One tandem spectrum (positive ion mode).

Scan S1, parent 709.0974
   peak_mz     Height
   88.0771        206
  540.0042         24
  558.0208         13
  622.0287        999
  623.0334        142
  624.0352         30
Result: Level 4: C21H21FN8O19 | [M+H]+. It comes off at 16 s.
Annotated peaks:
- 622.0287: C21H11FN6O16+•
- 88.0771: C4H10NO+

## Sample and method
Source given for the study: food metagenome
Instrument: maXis
Preparation in this study: Ethanol extraction; C18 reversed-phase UHPLC; Bruker maXis Impact QTOF, positive polarity, LC-MS and LC-MS/MS.
Extract: ethanol
Material: food
Setting: Amazon food
Method: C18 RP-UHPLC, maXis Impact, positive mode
Food: Fried egg
Title: UrbanizationGradient Foods
MassIVE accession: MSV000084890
